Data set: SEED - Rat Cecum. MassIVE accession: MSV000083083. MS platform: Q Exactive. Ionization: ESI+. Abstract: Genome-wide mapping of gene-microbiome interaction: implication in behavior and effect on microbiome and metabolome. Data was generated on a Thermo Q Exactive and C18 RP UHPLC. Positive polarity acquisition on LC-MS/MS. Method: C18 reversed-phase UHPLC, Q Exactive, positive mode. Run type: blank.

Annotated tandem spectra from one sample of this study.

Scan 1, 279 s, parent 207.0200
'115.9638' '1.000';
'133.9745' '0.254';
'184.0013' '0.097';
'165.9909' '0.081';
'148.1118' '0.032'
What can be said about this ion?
No annotation.

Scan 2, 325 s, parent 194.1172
'194.1165' '1.000' C11H16NO2+ precursor;
'135.0437' '0.579' C8H7O2+ (C3H9N lost);
'87.9770' '0.250';
'58.0656' '0.091' C3H8N+;
'98.1298' '0.055'
What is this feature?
Likely formula C11H15NO2 ([M+H]+, ion C11H16NO2+).
Possible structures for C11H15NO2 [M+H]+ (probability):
- 1,3-Benzodioxolylbutanamine, CCC(N)Cc1ccc2c(c1)OCO2, p=11%
- CNC(C)Cc1cccc(C(=O)O)c1 (in silico), p=7%
- other, p=82%

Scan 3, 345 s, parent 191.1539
'191.1533' '1.000' C12H19N2+ precursor;
'148.1118' '0.990' C10H14N+ (C2H5N lost);
'174.1273' '0.131' C12H16N+ (NH3 lost);
'134.0964' '0.062' C9H12N+ (C3H7N lost);
'149.1157' '0.054';
'150.1020' '0.033'
What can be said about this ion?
Likely formula C12H18N2 ([M+H]+, ion C12H19N2+).

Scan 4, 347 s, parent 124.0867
'124.0867' '1.000' C6H10N3+ precursor;
'83.0604' '0.066' C4H7N2+ (C2H3N lost);
'84.0444' '0.050';
'107.0602' '0.023' C6H7N2+ (NH3 lost);
'84.0554' '0.011' C3H6N3+ (C3H4 lost);
'82.0651' '0.005' C5H8N+ (CH2N2 lost)
Best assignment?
The ion is C6H10N3+. Likely class: Diazines.

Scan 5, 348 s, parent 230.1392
'230.1407' '1.000' C12H16N5+ precursor;
'148.0868' '0.319' C8H10N3+ (C4H6N2 lost);
'189.1128' '0.093' C10H13N4+ (C2H3N lost);
'211.1261' '0.046';
'188.1437' '0.045';
'149.0819' '0.038' C7H9N4+ (C5H7N lost);
'188.1181' '0.030' C11H14N3+ (CH2N2 lost);
'149.0706' '0.022';
'163.9533' '0.022';
'58.0654' '0.020' C3H8N+;
'172.9401' '0.018';
'54.0521' '0.014'
Annotation?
Likely formula C12H15N5 ([M+H]+, ion C12H16N5+). Likely class: Diazines.
Possible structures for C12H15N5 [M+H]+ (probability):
- Cc1cc(Nc2cc(C)nc(C)n2)nc(C)n1, p=19%
- Cc1cc(Nc2nc(C)cc(C)n2)nc(C)n1 (in silico), p=6%
- Cc1cc(C)nc(Nc2nc(C)cc(C)n2)n1, p=5%
- Cc1cc(C)nc(Cc2nc(C)nc(C)n2)n1, p=3%
- other, p=67%

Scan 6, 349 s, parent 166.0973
'124.0868' '1.000' C6H10N3+ (C2H2O lost);
'166.0970' '0.316' C8H12N3O+ precursor;
'125.0820' '0.165';
'83.0604' '0.131' C4H7N2+ (C4H5NO lost);
'148.0866' '0.118' C8H10N3+ (H2O lost);
'125.0709' '0.098' C6H9N2O+ (C2H3N lost);
'142.9667' '0.046';
'125.0904' '0.031'
Annotation?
Likely formula C8H11N3O ([M+H]+, ion C8H12N3O+).
Possible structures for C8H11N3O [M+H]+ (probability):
- N-(2,5-dimethylpyrimidin-4-yl)acetamide, CC(=O)Nc1nc(C)ncc1C (in silico), p=9%
- CC(=O)Nc1cnc(C)nc1C (in silico), p=4%
- CC(=O)Nc1nc(C)cnc1C (in silico), p=4%
- other, p=83%

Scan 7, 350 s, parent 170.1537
'128.1432' '1.000' C8H18N+ (C2H2O lost);
'170.1538' '0.608' C10H20NO+ precursor;
'69.0701' '0.399' C5H9+;
'128.9505' '0.380';
'146.9611' '0.258';
'60.0448' '0.202' C2H6NO+;
'111.1167' '0.199' C8H15+ (C2H5NO lost);
'88.9684' '0.059';
'129.1468' '0.050';
'55.0547' '0.037';
'83.0856' '0.034';
'72.9374' '0.033';
'70.9581' '0.032';
'97.1012' '0.032'
What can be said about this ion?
The ion is C10H20NO+.

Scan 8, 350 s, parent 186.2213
'186.2215' '1.000' C12H28N+ precursor;
'74.0966' '0.078' C4H12N+;
'121.9660' '0.046';
'58.0655' '0.011' C3H8N+;
'57.0702' '0.011' C4H9+;
'71.0858' '0.009' C5H11+
Which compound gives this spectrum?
The ion is C12H28N+. Likely class: Organonitrogen compounds.

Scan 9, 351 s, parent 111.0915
'111.0915' '1.000' C6H11N2+ precursor;
'70.0653' '0.167' C4H8N+ (C2H3N lost);
'69.0450' '0.022' C3H5N2+ (C3H6 lost);
'83.0604' '0.012' C4H7N2+ (C2H4 lost);
'94.0648' '0.006'
Which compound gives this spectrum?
The ion is C6H11N2+.

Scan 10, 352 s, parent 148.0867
'148.0866' '1.000' C8H10N3+ precursor;
'107.0602' '0.067' C6H7N2+ (C2H3N lost);
'123.9641' '0.059';
'124.9678' '0.052';
'66.0341' '0.044' C4H4N+ (C4H6N2 lost);
'64.9275' '0.021';
'121.0756' '0.020' C7H9N2+ (HCN lost);
'67.0293' '0.017' C3H3N2+ (C5H7N lost);
'80.0494' '0.014' C5H6N+ (C3H4N2 lost);
'125.0704' '0.011';
'132.0804' '0.010';
'108.0806' '0.009' C7H10N+ (CN2 lost);
'105.9534' '0.009';
'80.9477' '0.008'
Best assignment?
The ion is C8H10N3+.

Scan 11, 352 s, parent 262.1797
'262.1794' '1.000' C16H24NO2+ precursor;
'58.0655' '0.300' C3H8N+;
'57.0702' '0.094' C4H9+;
'189.0906' '0.083' C12H13O2+ (C4H11N lost);
'245.1535' '0.030' C16H21O2+ (NH3 lost);
'149.0596' '0.026' C9H9O2+;
'205.1227' '0.012';
'179.1056' '0.011';
'220.1698' '0.010'
Best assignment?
The ion is C16H24NO2+.

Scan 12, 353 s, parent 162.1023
'162.1021' '1.000' C9H12N3+ precursor;
'121.0760' '0.034' C7H9N2+ (C2H3N lost);
'122.0710' '0.025' C6H8N3+ (C3H4 lost);
'111.9681' '0.019';
'135.0914' '0.017' C8H11N2+ (HCN lost);
'123.0787' '0.011' C6H9N3+•;
'120.0803' '0.011' C8H10N+ (CH2N2 lost);
'122.0961' '0.011' C8H12N+ (CN2 lost);
'70.9419' '0.010';
'146.0714' '0.010' C8H8N3+ (CH4 lost);
'122.0836' '0.007' C7H10N2+•;
'147.0783' '0.006' C8H9N3+•
Annotation?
The ion is C9H12N3+.
